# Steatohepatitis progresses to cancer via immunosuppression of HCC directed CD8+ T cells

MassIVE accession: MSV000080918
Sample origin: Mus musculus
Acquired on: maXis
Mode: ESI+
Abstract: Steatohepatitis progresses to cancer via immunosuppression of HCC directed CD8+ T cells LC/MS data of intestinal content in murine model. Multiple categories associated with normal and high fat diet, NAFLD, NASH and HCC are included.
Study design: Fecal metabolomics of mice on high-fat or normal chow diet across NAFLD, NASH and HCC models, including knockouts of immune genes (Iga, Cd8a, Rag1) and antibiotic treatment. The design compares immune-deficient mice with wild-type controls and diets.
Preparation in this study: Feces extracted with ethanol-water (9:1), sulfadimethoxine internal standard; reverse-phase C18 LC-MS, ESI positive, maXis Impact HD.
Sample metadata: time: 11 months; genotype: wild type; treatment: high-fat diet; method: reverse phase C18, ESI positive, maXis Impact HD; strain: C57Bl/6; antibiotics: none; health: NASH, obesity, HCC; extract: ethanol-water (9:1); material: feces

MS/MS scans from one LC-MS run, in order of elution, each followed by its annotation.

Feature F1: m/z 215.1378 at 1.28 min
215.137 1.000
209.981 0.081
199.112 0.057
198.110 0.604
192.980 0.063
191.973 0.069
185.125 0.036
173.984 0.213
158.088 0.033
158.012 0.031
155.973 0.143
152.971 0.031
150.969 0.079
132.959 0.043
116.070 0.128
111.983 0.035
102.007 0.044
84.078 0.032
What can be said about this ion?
Ion C10H19N2O3+, likely [M+H]+ of C10H18N2O3; structure open.
Assigned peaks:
- 215.137: C10H19N2O3+ precursor
- 198.110: C10H16NO3+ loss of NH3
- 116.070: C5H10NO2+ loss of C5H9NO

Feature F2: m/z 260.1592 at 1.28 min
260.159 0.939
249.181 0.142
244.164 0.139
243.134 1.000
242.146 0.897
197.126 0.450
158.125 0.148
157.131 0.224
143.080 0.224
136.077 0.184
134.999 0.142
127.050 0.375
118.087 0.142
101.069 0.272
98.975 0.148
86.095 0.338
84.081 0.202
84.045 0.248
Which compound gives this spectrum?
Ion C11H22N3O4+, likely [M+H]+ of C11H21N3O4; structure open. Likely class: Carboxylic acids and derivatives.
Assigned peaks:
- 260.159: C11H22N3O4+ precursor
- 243.134: C11H19N2O4+ loss of NH3
- 242.146: C11H20N3O3+ loss of H2O
- 197.126: C10H17N2O2+ loss of CH5NO2
- 157.131: C8H17N2O+
- 143.080: C6H11N2O2+
- 136.077: C8H10NO+
- 127.050: C5H7N2O2+
- 118.087: C5H12NO2+
- 101.069: C4H9N2O+
- 86.095: C5H12N+
- 84.081: C5H10N+
- 84.045: C4H6NO+

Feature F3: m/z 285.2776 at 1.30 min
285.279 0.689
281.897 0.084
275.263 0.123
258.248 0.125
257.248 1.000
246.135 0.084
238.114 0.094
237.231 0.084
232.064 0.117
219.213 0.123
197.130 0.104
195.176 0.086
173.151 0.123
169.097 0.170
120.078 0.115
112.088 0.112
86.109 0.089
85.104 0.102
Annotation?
The ion is C18H37O2+.
Assigned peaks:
- 285.279: C18H37O2+ precursor
- 257.248: C16H33O2+ loss of C2H4
Possible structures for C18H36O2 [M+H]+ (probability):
- ethyl hexadecanoate, CCCCCCCCCCCCCCCC(=O)OCC: 0.20
- stearic acid, CCCCCCCCCCCCCCCCCC(=O)O: 0.13
- not listed: 0.67
